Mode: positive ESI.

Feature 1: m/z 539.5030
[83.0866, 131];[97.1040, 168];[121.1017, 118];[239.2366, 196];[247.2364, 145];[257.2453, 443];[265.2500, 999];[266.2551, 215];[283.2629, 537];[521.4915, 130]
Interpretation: Composition C34H67O4+; not identified further. Likely class: Fatty Acyls. Estimated probability 1.00. Eluted at 479 s.
Fragment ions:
  83.0866: C6H11+
  121.1017: C9H13+
  239.2366: C16H31O+
  257.2453: C16H33O2+
  265.2500: C18H33O+
  283.2629: C18H35O2+
  521.4915: C34H65O3+ (loss of H2O)

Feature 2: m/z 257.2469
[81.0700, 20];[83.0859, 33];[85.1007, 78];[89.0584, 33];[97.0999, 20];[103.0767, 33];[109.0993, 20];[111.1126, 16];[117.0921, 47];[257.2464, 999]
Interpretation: Composition C16H33O2+; not identified further. Possibly formed in the source. Estimated probability 1.00. Eluted at 462 s.
Fragment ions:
  81.0700: C6H9+ (loss of C10H24O2)
  83.0859: C6H11+ (loss of C10H22O2)
  85.1007: C6H13+ (loss of C10H20O2)
  97.0999: C7H13+ (loss of C9H20O2)
  109.0993: C8H13+ (loss of C8H20O2)
  117.0921: C6H13O2+ (loss of C10H20)
  257.2464: C16H33O2+ (precursor)

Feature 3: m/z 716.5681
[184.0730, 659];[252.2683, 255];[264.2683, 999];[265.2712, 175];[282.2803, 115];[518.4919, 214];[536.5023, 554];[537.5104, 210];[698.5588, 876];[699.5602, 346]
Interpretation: Level 3: C40H77NO9 | [M+H]+ | HexCer 34:1;O3 or isomer. (hexosylceramide). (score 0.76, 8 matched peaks). Eluted at 627 s.
Fragment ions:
  252.2683: C17H34N+
  264.2683: C18H34N+
  282.2803: C18H36NO+
  518.4919: C34H64NO2+ (loss of C6H14O7)

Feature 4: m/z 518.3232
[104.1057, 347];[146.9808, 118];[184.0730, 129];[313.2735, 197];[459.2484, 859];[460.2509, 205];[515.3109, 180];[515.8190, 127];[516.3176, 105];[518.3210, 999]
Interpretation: Lipid LPC 16:0 (C24H50NO7P, [M+Na]+); chains and positions are not fixed. Estimated probability 0.91. Eluted at 265 s.
Fragment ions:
  104.1057: C5H14NO+
  146.9808: C2H5NaO4P+
  313.2735: C19H37O3+
  459.2484: C21H41NaO7P+ (loss of C3H9N)
  518.3210: C24H50NNaO7P+ (precursor)

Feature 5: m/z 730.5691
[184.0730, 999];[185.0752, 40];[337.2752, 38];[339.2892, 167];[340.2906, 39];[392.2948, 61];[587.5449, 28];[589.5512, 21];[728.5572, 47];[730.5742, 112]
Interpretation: Composition C41H81NO7P+; not identified further. Likely class: Glycerophospholipids. Estimated probability 0.91. Eluted at 684 s.
Fragment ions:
  184.0730: C5H15NO4P+
  339.2892: C21H39O3+
  392.2948: C27H38NO+
  730.5742: C41H81NO7P+ (precursor)

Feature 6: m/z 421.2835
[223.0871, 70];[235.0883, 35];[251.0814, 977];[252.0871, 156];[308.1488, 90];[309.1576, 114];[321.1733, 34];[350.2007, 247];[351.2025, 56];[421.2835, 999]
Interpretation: Ion C27H37N2O2+, likely [M+H]+ of C27H36N2O2; structure open. Likely class: Anthracenes. Estimated probability 0.96. Eluted at 623 s.
Fragment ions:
  223.0871: C14H11N2O+ (loss of C13H26O)
  251.0814: C15H11N2O2+ (loss of C12H26)
  309.1576: C19H21N2O2+ (loss of C8H16)
  421.2835: C27H37N2O2+ (precursor)
Structure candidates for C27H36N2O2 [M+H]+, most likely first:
  12% CCCCCCCCNc1ccc(NCCCCC)c2c1C(=O)c1ccccc1C2=O (in silico)
  9% 1-(2-ethylhexylamino)-4-(pentylamino)anthracene-9,10-dione, CCCCCNc1ccc(NCC(CC)CCCC)c2c1C(=O)c1ccccc1C2=O
  79% none of these

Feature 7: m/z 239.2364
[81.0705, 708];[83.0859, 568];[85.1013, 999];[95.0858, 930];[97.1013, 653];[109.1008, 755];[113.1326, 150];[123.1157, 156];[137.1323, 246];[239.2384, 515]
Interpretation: Composition C16H31O+; not identified further. Likely class: Fatty Acyls. Possibly formed in the source. Estimated probability 1.00. Eluted at 464 s.
Fragment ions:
  81.0705: C6H9+ (loss of C10H22O)
  83.0859: C6H11+ (loss of C10H20O)
  85.1013: C6H13+ (loss of C10H18O)
  95.0858: C7H11+ (loss of C9H20O)
  97.1013: C7H13+ (loss of C9H18O)
  109.1008: C8H13+ (loss of C8H18O)
  113.1326: C8H17+ (loss of C8H14O)
  123.1157: C9H15+ (loss of C7H16O)
  137.1323: C10H17+ (loss of C6H14O)
  239.2384: C16H31O+ (precursor)

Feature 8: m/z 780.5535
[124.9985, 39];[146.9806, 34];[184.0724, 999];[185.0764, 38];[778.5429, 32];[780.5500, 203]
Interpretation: Ion C44H79NO8P+, likely [M+H]+ of C44H78NO8P; structure open. Likely class: Glycerophospholipids. Estimated probability 0.98. Eluted at 686 s.
Fragment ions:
  184.0724: C5H15NO4P+
  780.5500: C44H79NO8P+ (precursor)

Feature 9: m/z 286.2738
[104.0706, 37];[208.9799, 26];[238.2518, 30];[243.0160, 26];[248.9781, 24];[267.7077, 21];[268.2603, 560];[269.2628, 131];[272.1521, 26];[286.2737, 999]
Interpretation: Ion C17H36NO2+, likely [M+H]+ of C17H35NO2; structure open. Estimated probability 0.94. Eluted at 208 s.
Fragment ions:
  104.0706: C4H10NO2+ (loss of C13H26)
  238.2518: C16H32N+ (loss of CH4O2)
  268.2603: C17H34NO+ (loss of H2O)
  286.2737: C17H36NO2+ (precursor)

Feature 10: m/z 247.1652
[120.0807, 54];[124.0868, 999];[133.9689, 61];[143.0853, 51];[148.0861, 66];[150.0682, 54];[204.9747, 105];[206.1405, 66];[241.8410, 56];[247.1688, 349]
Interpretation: Composition C12H19N6+; not identified further. Estimated probability 0.99. Eluted at 823 s.
Fragment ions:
  120.0807: C8H10N+ (loss of C4H9N5)
  124.0868: C6H10N3+ (loss of C6H9N3)
  148.0861: C8H10N3+ (loss of C4H9N3)
  206.1405: C10H16N5+ (loss of C2H3N)

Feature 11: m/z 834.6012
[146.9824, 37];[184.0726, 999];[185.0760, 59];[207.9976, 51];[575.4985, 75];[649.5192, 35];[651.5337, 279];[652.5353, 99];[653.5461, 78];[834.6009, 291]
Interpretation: Lipid PC 40:6 (C48H84NO8P, [M+H]+); chains and positions are not fixed. Estimated probability 0.94. Eluted at 634 s.
Fragment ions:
  184.0726: C5H15NO4P+
  834.6009: C48H85NO8P+ (precursor)

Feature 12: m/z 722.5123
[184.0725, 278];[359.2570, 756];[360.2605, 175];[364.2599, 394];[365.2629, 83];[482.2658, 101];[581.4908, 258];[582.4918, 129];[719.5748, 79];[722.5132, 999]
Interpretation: Composition C41H73NO7P+; not identified further. Likely class: Glycerophospholipids. Estimated probability 1.00. Eluted at 660 s.
Fragment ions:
  184.0725: C5H15NO4P+
  359.2570: C23H35O3+
  482.2658: C25H41NO6P+
  581.4908: C39H65O3+ (loss of C2H8NO4P)
  722.5132: C41H73NO7P+ (precursor)

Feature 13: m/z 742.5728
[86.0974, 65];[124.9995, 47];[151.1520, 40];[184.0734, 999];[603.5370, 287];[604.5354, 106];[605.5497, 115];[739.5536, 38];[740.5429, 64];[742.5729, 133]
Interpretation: Ion C42H81NO7P+, likely [M+H]+ of C42H80NO7P; structure open. Likely class: Glycerophospholipids. Estimated probability 0.90. Eluted at 613 s.
Fragment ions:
  86.0974: C5H12N+
  124.9995: C2H6O4P+
  603.5370: C39H71O4+ (loss of C3H10NO3P)
  604.5354: C35H75NO4P+ (loss of C7H6O3)
  605.5497: C39H73O4+ (loss of C3H8NO3P)
  742.5729: C42H81NO7P+ (precursor)

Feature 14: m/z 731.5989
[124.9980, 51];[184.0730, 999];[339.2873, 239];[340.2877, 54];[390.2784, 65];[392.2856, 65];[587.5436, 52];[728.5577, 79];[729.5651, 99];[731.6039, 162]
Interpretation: Composition C41H84N2O6P+; not identified further. Likely class: Sphingolipids. Estimated probability 1.00. Eluted at 640 s.
Fragment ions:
  184.0730: C5H15NO4P+
  339.2873: C21H39O3+
  731.6039: C41H84N2O6P+ (precursor)

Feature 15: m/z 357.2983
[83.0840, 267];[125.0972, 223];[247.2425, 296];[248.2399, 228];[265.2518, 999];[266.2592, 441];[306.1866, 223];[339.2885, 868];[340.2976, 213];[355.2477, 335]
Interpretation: Composition C21H41O4+; not identified further. Estimated probability 1.00. Eluted at 416 s.
Fragment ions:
  83.0840: C6H11+
  247.2425: C18H31+ (loss of C3H10O4)
  265.2518: C18H33O+ (loss of C3H8O3)
  339.2885: C21H39O3+ (loss of H2O)

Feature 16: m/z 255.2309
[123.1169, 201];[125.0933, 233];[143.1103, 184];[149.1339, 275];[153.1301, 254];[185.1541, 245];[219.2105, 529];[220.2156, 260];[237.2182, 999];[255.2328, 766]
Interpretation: Composition C16H31O2+; not identified further. Estimated probability 1.00. Eluted at 403 s.
Fragment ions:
  123.1169: C9H15+ (loss of C7H16O2)
  185.1541: C11H21O2+ (loss of C5H10)
  219.2105: C16H27+ (loss of 2 H2O)
  237.2182: C16H29O+ (loss of H2O)
  255.2328: C16H31O2+ (precursor)

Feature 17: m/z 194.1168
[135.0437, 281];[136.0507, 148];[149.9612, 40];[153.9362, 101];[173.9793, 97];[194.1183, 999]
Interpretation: Composition C11H16NO2+; not identified further. Estimated probability 0.98. Eluted at 537 s.
Fragment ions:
  135.0437: C8H7O2+ (loss of C3H9N)
  194.1183: C11H16NO2+ (precursor)

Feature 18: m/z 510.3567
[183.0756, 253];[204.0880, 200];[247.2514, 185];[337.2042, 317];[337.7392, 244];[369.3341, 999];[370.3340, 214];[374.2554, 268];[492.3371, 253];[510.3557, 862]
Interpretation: [M+H]+ of LPE 20:0, C25H52NO7P (rule-based lipid annotation). Eluted at 388 s.
Fragment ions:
  369.3341: C23H45O3+ (loss of C2H8NO4P)
  510.3557: C25H53NO7P+ (precursor)

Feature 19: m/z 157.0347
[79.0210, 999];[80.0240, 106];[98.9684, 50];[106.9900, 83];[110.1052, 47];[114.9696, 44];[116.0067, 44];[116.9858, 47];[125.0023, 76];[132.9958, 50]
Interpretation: Composition C4H13O2S2+; not identified further. Estimated probability 0.98. Eluted at 90 s.
Fragment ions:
  79.0210: C2H7OS+ (loss of C2H6OS)

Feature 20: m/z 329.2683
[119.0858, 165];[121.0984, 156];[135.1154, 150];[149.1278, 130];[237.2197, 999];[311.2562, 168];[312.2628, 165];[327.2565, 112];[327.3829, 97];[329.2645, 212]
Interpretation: Composition C19H37O4+; not identified further. Estimated probability 0.93. Eluted at 351 s.
Fragment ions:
  119.0858: C9H11+
  135.1154: C10H15+ (loss of C9H22O4)
  237.2197: C16H29O+ (loss of C3H8O3)
  311.2562: C19H35O3+ (loss of H2O)
  329.2645: C19H37O4+ (precursor)

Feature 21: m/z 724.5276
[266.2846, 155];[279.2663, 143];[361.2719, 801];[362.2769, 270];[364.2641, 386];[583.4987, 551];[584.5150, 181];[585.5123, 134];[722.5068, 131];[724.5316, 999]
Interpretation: Ion C41H75NO7P+, likely [M+H]+ of C41H74NO7P; structure open. Likely class: Glycerophospholipids. Estimated probability 0.93. Eluted at 752 s.
Fragment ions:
  266.2846: C18H36N+
  279.2663: C19H35O+
  361.2719: C23H37O3+
  364.2641: C25H34NO+
  584.5150: C35H71NO3P+ (loss of C6H4O4)
  724.5316: C41H75NO7P+ (precursor)

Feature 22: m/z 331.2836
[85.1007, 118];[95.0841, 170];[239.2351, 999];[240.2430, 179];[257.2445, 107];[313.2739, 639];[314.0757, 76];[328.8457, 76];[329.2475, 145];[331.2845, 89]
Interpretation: Ion C19H39O4+, likely [M+H]+ of C19H38O4; structure open. Estimated probability 0.85. Eluted at 410 s.
Fragment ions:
  85.1007: C6H13+
  95.0841: C7H11+
  239.2351: C16H31O+ (loss of C3H8O3)
  257.2445: C16H33O2+ (loss of C3H6O2)
  313.2739: C19H37O3+ (loss of H2O)
  331.2845: C19H39O4+ (precursor)

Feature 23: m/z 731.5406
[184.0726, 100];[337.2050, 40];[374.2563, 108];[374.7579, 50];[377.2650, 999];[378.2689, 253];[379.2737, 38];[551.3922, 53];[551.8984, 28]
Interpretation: Composition C42H76NaO8+; not identified further. Estimated probability 0.99. Eluted at 374 s.

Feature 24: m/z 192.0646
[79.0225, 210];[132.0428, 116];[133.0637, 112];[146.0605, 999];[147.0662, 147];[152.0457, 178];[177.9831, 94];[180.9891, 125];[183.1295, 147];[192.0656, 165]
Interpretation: Ion C10H10NO3+, likely [M+H]+ of C10H9NO3; structure open. Likely class: Indoles and derivatives. Estimated probability 0.97. Eluted at 128 s.
Fragment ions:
  132.0428: C8H6NO+ (loss of C2H4O2)
  133.0637: C9H9O+ (loss of CHNO2)
  146.0605: C9H8NO+ (loss of CH2O2)
  192.0656: C10H10NO3+ (precursor)
Structure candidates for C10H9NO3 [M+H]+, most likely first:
  35% (2-oxo-2,3-dihydro-1H-indol-3-yl)acetic acid, O=C(O)CC1C(O)=Nc2ccccc21
  4% 5-hydroxyindole-3-acetic acid, O=C(O)Cc1c[nH]c2ccc(O)cc12
  3% 2-oxo-1,2,3,4-tetrahydroquinoline-4-carboxylic acid, O=C(O)C1CC(O)=Nc2ccccc21
  58% none of these

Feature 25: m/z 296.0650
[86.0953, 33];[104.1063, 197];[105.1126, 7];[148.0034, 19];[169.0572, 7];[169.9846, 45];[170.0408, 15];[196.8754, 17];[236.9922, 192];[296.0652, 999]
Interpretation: Best structure, with high confidence: Glycero-3-phosphocholine, C[N+](C)(C)CCOP(=O)([O-])OCC(O)CO (C8H20NO6P, [M+K]+). Likely class: Glycerophospholipids. Estimated probability 0.92. Eluted at 16 s.
Fragment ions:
  86.0953: C5H12N+
  104.1063: C5H14NO+ choline
  236.9922: C5H11KO6P+ from *CCOP(=O)([O-])OCC(O)CO
  296.0652: C8H20KNO6P+ (precursor)
Structure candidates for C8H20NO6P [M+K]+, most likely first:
  92% Glycero-3-phosphocholine, C[N+](C)(C)CCOP(=O)([O-])OCC(O)CO
  8% none of these

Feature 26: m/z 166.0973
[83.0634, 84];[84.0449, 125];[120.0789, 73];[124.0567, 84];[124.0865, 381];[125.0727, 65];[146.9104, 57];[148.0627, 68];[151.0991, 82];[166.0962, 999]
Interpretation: Ion C8H12N3O+, likely [M+H]+ of C8H11N3O; structure open. Estimated probability 0.94. Eluted at 689 s.
Fragment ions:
  84.0449: C4H6NO+ (loss of C4H6N2)
  124.0865: C6H10N3+ (loss of C2H2O)
  166.0962: C8H12N3O+ (precursor)
Structure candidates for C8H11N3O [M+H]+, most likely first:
  7% CC(=O)Nc1cnc(C)nc1C (in silico)
  7% N-(2,5-dimethylpyrimidin-4-yl)acetamide, CC(=O)Nc1nc(C)ncc1C (in silico)
  6% N-(4,6-dimethylpyrimidin-2-yl)acetamide, CC(=O)Nc1nc(C)cc(C)n1
  6% 1-(4,6-dimethyl-1,3,5-triazin-2-yl)propan-2-one, CC(=O)Cc1nc(C)nc(C)n1
  3% N-(2,6-dimethylpyrimidin-4-yl)acetamide, CC(=O)Nc1cc(C)nc(C)n1 (in silico)
  71% none of these

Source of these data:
Organism or sample type: Mus musculus
Instrument: maXis
Title: CalTech murine model autism study
Keywords: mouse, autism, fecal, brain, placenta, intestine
